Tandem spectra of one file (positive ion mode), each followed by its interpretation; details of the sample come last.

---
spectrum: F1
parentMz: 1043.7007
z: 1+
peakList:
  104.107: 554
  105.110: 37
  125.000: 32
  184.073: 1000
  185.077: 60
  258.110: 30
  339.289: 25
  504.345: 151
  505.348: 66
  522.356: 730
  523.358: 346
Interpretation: The ion is C52H105N2O14P2+. (p = 0.99). Observed at 7.7 min.
Peaks:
m/z 104.107 C5H14NO+
m/z 184.073 C5H15NO4P+

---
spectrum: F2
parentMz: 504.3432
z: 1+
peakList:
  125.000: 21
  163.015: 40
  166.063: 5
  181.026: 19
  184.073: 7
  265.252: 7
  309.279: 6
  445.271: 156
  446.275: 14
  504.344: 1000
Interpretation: The ion is C26H51NO6P+. (p = 0.98). Observed at 7.7 min.
Peaks:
m/z 125.000 C2H6O4P+
m/z 163.015 C5H8O4P+
m/z 181.026 C5H10O5P+
m/z 184.073 C5H15NO4P+
m/z 265.252 C18H33O+
m/z 309.279 C20H37O2+
m/z 445.271 C23H42O6P+ loss of C3H9N
m/z 504.344 precursor

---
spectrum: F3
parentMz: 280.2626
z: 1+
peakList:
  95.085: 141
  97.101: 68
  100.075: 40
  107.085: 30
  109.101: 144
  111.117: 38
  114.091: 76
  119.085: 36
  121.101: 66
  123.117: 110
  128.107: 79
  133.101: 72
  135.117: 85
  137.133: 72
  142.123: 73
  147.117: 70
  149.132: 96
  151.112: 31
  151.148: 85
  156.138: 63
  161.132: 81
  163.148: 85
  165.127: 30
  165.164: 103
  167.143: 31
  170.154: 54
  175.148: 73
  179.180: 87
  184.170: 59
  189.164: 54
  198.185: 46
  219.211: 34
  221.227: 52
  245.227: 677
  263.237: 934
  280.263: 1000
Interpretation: The ion is C18H34NO+. (p = 1.00). Observed at 8.1 min.
Peaks:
m/z 95.085 C7H11+
m/z 97.101 C7H13+
m/z 100.075 C5H10NO+
m/z 109.101 C8H13+
m/z 111.117 C8H15+
m/z 114.091 C6H12NO+
m/z 121.101 C9H13+
m/z 123.117 C9H15+
m/z 128.107 C7H14NO+
m/z 133.101 C10H13+
m/z 135.117 C10H15+
m/z 137.133 C10H17+
m/z 142.123 C8H16NO+
m/z 147.117 C11H15+
m/z 149.132 C11H17+
m/z 151.148 C11H19+
m/z 156.138 C9H18NO+
m/z 163.148 C12H19+
m/z 165.164 C12H21+
m/z 170.154 C10H20NO+
m/z 179.180 C13H23+
m/z 184.170 C11H22NO+ loss of C7H12
m/z 198.185 C12H24NO+ loss of C6H10
m/z 221.227 C16H29+ loss of C2H5NO
m/z 245.227 C18H29+ loss of H2O + NH3
m/z 263.237 C18H31O+ loss of NH3
m/z 280.263 precursor

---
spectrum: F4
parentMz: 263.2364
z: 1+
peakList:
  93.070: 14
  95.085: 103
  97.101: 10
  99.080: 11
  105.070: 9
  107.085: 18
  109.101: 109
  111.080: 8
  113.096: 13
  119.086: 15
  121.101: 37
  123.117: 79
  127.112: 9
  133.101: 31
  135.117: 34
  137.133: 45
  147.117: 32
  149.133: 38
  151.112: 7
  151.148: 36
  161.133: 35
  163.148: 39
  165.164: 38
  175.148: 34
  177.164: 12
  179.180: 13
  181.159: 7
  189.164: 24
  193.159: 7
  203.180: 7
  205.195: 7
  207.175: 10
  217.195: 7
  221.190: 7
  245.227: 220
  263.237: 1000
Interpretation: The ion is C18H31O+. May be an in-source fragment. (p = 1.00). Observed at 8.1 min.
Peaks:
m/z 93.070 C7H9+
m/z 95.085 C7H11+
m/z 97.101 C7H13+
m/z 99.080 C6H11O+
m/z 105.070 C8H9+
m/z 107.085 C8H11+
m/z 109.101 C8H13+
m/z 113.096 C7H13O+
m/z 119.086 C9H11+
m/z 121.101 C9H13+
m/z 123.117 C9H15+
m/z 133.101 C10H13+
m/z 135.117 C10H15+
m/z 137.133 C10H17+
m/z 147.117 C11H15+
m/z 149.133 C11H17+
m/z 151.148 C11H19+
m/z 161.133 C12H17+
m/z 163.148 C12H19+
m/z 165.164 C12H21+ loss of C6H10O
m/z 175.148 C13H19+ loss of C5H12O
m/z 177.164 C13H21+ loss of C5H10O
m/z 179.180 C13H23+ loss of C5H8O
m/z 189.164 C14H21+ loss of C4H10O
m/z 207.175 C14H23O+ loss of C4H8
m/z 245.227 C18H29+ loss of H2O
m/z 263.237 precursor

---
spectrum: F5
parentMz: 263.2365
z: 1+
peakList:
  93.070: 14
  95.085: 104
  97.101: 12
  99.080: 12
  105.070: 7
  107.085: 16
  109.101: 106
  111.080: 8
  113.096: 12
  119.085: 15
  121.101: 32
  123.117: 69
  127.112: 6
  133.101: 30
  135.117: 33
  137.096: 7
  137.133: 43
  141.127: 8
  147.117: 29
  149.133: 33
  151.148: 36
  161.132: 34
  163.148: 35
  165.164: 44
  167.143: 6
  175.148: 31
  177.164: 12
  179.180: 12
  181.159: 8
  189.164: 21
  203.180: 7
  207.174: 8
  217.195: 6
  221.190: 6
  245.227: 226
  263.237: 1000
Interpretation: The ion is C18H31O+. May be an in-source fragment. (p = 1.00). Observed at 8.5 min.
Peaks:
m/z 93.070 C7H9+
m/z 95.085 C7H11+
m/z 97.101 C7H13+
m/z 99.080 C6H11O+
m/z 107.085 C8H11+
m/z 109.101 C8H13+
m/z 113.096 C7H13O+
m/z 119.085 C9H11+
m/z 121.101 C9H13+
m/z 123.117 C9H15+
m/z 133.101 C10H13+
m/z 135.117 C10H15+
m/z 137.133 C10H17+
m/z 147.117 C11H15+
m/z 149.133 C11H17+
m/z 151.148 C11H19+
m/z 161.132 C12H17+
m/z 163.148 C12H19+
m/z 165.164 C12H21+ loss of C6H10O
m/z 175.148 C13H19+ loss of C5H12O
m/z 177.164 C13H21+ loss of C5H10O
m/z 179.180 C13H23+ loss of C5H8O
m/z 189.164 C14H21+ loss of C4H10O
m/z 245.227 C18H29+ loss of H2O
m/z 263.237 precursor

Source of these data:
Sample origin: Homo sapiens
Preparation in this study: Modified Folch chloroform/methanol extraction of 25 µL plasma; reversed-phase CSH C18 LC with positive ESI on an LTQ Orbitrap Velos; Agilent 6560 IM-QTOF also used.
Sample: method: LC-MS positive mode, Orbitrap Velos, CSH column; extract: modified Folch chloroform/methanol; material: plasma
Dataset: From prevention to disease perturbations: A multi-omic assessment of exercise and myocardial infarctions
